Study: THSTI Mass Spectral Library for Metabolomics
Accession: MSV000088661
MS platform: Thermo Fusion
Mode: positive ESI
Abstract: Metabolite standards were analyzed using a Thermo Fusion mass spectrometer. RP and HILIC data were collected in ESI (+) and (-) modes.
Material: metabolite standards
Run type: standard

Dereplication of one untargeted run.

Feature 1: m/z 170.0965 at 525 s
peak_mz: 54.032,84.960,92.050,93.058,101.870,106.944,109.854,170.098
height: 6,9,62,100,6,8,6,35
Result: The ion is C12H12N+. Class: Benzene and substituted derivatives. Estimated probability 1.00.
Peak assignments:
  170.098 precursor
  93.058 C6H7N+•
  92.050 C6H6N+ loss of C6H6

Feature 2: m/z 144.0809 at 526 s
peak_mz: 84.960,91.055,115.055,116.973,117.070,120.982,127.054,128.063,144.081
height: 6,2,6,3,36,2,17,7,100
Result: The ion is C10H10N+. Estimated probability 1.00.
Peak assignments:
  144.081 precursor
  128.063 C10H8+•
  127.054 C10H7+ loss of NH3
  117.070 C9H9+ loss of HCN
  115.055 C9H7+ loss of CH3N
  91.055 C7H7+ loss of C3H3N

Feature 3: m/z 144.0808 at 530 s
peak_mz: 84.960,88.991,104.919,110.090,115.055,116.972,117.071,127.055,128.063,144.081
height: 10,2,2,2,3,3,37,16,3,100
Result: The ion is C10H10N+. Estimated probability 1.00.
Peak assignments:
  144.081 precursor
  127.055 C10H7+ loss of NH3
  117.071 C9H9+ loss of HCN
  115.055 C9H7+ loss of CH3N

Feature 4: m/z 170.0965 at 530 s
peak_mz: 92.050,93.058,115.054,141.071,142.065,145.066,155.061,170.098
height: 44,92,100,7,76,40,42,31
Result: The ion is C12H12N+. Estimated probability 1.00.
Peak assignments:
  170.098 precursor
  142.065 C10H8N+ loss of C2H4
  141.071 C11H9+ loss of CH3N
  115.054 C9H7+ loss of C3H5N
  93.058 C6H7N+•
  92.050 C6H6N+ loss of C6H6

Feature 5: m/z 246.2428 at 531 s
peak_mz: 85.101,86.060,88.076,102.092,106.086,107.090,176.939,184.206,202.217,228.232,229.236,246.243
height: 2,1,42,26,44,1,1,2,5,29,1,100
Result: The ion is C14H32NO2+. Class: Fatty Acyls. Estimated probability 1.00.
Peak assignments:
  246.243 precursor
  228.232 C14H30NO+ loss of H2O
  202.217 C12H28NO+ loss of C2H4O
  184.206 C12H26N+ loss of C2H6O2
  85.101 C6H13+

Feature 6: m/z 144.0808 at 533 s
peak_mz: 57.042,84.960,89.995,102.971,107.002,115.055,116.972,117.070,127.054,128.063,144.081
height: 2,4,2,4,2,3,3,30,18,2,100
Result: The ion is C10H10N+. Estimated probability 1.00.
Peak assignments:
  144.081 precursor
  127.054 C10H7+ loss of NH3
  117.070 C9H9+ loss of HCN
  115.055 C9H7+ loss of CH3N

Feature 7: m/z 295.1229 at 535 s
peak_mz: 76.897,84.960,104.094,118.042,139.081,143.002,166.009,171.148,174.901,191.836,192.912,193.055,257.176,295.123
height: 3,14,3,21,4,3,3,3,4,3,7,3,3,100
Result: Not annotated.

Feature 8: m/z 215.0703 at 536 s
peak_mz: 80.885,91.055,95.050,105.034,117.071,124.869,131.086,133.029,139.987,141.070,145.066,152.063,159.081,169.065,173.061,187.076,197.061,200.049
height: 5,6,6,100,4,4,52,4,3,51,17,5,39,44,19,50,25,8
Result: The ion is C13H11O3+. Estimated probability 0.99.
Peak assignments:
  197.061 C13H9O2+ loss of H2O
  187.076 C12H11O2+ loss of CO
  173.061 C11H9O2+ loss of C2H2O
  169.065 C12H9O+ loss of CH2O2
  159.081 C11H11O+ loss of C2O2
  145.066 C10H9O+ loss of C3H2O2
  141.070 C11H9+ loss of C2H2O3
  133.029 C8H5O2+ loss of C5H6O
  131.086 C10H11+ loss of C3O3
  105.034 C7H5O+
  95.050 C6H7O+
  91.055 C7H7+

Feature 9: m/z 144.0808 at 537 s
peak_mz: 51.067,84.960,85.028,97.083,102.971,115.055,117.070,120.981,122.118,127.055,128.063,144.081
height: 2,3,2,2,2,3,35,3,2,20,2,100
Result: The ion is C10H10N+. Another ion of the same compound would help confirm this. Estimated probability 0.98.
Peak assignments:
  144.081 precursor
  127.055 C10H7+ loss of NH3
  117.070 C9H9+ loss of HCN
  115.055 C9H7+ loss of CH3N

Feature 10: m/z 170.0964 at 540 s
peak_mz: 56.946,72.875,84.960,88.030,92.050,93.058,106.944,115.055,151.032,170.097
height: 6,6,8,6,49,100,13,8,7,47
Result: The ion is C12H12N+. Class: Benzene and substituted derivatives. Estimated probability 1.00.
Peak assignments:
  170.097 precursor
  115.055 C9H7+ loss of C3H5N
  93.058 C6H7N+•
  92.050 C6H6N+ loss of C6H6

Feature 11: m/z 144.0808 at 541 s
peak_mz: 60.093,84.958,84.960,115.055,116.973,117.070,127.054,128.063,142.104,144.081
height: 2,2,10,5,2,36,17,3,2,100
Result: The ion is C10H10N+. Estimated probability 1.00.
Peak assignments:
  144.081 precursor
  127.054 C10H7+ loss of NH3
  117.070 C9H9+ loss of HCN
  115.055 C9H7+ loss of CH3N

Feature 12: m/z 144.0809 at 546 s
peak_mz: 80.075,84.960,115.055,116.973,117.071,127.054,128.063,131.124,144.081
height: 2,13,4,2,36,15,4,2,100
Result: The ion is C10H10N+. Estimated probability 1.00.
Peak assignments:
  144.081 precursor
  128.063 C10H8+•
  127.054 C10H7+ loss of NH3
  117.071 C9H9+ loss of HCN
  115.055 C9H7+ loss of CH3N

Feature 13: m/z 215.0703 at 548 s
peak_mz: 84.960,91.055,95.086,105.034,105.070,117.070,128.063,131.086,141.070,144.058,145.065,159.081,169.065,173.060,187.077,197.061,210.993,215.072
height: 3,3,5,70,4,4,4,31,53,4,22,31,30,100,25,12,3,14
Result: The ion is C13H11O3+. Estimated probability 1.00.
Peak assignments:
  215.072 precursor
  197.061 C13H9O2+ loss of H2O
  173.060 C11H9O2+ loss of C2H2O
  169.065 C12H9O+ loss of CH2O2
  159.081 C11H11O+ loss of C2O2
  145.065 C10H9O+ loss of C3H2O2
  141.070 C11H9+ loss of C2H2O3
  131.086 C10H11+ loss of C3O3
  105.034 C7H5O+

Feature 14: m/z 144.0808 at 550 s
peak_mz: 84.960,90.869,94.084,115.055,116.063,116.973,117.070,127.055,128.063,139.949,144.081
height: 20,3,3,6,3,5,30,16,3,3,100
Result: The ion is C10H10N+. Estimated probability 1.00.
Peak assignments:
  144.081 precursor
  128.063 C10H8+•
  127.055 C10H7+ loss of NH3
  117.070 C9H9+ loss of HCN
  116.063 C9H8+•
  115.055 C9H7+ loss of CH3N

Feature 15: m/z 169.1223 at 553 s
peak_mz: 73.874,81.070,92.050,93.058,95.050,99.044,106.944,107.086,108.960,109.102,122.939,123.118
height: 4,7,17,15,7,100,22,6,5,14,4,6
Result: Likely formula C10H16O2 ([M+H]+, ion C10H17O2+). Estimated probability 0.94.
Possible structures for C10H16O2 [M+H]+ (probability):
  2-hydroxy-3-(2-methylbutyl)cyclopent-2-en-1-one, CCC(C)CC1=C(O)C(=O)CC1: 7%
  6-ethyl-2-propan-2-yl-2,3-dihydropyran-4-one, CCC1=CC(=O)CC(C(C)C)O1: 5%
  not listed: 88%
Peak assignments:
  123.118 C9H15+ loss of CH2O2
  109.102 C8H13+ loss of C2H4O2
  107.086 C8H11+ loss of C2H6O2
  99.044 C5H7O2+ loss of C5H10
  95.050 C6H7O+ loss of C4H10O
  81.070 C6H9+ loss of C4H8O2

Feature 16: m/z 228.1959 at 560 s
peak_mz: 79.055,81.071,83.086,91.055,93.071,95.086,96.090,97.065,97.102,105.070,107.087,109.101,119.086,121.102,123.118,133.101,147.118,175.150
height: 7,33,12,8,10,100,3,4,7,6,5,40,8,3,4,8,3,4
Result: The ion is C13H26NO2+. Estimated probability 1.00.
Peak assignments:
  175.150 C13H19+ loss of 2 H2O + NH3
  133.101 C10H13+ loss of C3H13NO2
  123.118 C9H15+
  119.086 C9H11+
  109.101 C8H13+
  107.087 C8H11+
  105.070 C8H9+
  97.102 C7H13+
  97.065 C6H9O+
  95.086 C7H11+
  93.071 C7H9+
  91.055 C7H7+
  83.086 C6H11+
  81.071 C6H9+
  79.055 C6H7+

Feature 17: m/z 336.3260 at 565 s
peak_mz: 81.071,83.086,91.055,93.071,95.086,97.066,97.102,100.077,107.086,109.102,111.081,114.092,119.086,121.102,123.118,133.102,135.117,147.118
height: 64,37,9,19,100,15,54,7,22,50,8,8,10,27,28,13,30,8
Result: The ion is C22H42NO+. Estimated probability 0.92.
Peak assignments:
  147.118 C11H15+
  135.117 C10H15+
  133.102 C10H13+
  123.118 C9H15+
  121.102 C9H13+
  119.086 C9H11+
  114.092 C6H12NO+
  111.081 C7H11O+
  109.102 C8H13+
  107.086 C8H11+
  100.077 C5H10NO+
  97.102 C7H13+
  97.066 C6H9O+
  95.086 C7H11+
  93.071 C7H9+
  91.055 C7H7+
  83.086 C6H11+
  81.071 C6H9+

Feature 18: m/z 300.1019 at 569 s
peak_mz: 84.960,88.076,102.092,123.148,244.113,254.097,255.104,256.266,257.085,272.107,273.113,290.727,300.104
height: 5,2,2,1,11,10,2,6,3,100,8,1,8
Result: The ion is C20H14NO2+. Estimated probability 0.97.
Peak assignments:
  300.104 precursor
  272.107 C19H14NO+ loss of CO
  254.097 C19H12N+ loss of CH2O2
  244.113 C18H14N+ loss of C2O2

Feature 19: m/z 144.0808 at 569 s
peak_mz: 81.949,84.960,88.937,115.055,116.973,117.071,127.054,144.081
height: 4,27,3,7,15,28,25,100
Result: The ion is C10H10N+. Estimated probability 1.00.
Peak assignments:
  144.081 precursor
  127.054 C10H7+ loss of NH3
  117.071 C9H9+ loss of HCN
  115.055 C9H7+ loss of CH3N

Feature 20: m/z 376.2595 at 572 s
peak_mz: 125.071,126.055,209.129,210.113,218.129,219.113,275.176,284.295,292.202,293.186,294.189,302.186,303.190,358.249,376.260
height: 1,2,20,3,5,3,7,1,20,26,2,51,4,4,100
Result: The ion is C21H34N3O3+. Estimated probability 0.93.
Peak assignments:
  376.260 precursor
  358.249 C21H32N3O2+ loss of H2O
  302.186 C17H24N3O2+ loss of C4H10O
  293.186 C16H25N2O3+ loss of C5H9N
  292.202 C16H26N3O2+ loss of C5H8O
  275.176 C16H23N2O2+
  219.113 C12H15N2O2+
  218.129 C12H16N3O+
  210.113 C11H16NO3+
  209.129 C11H17N2O2+
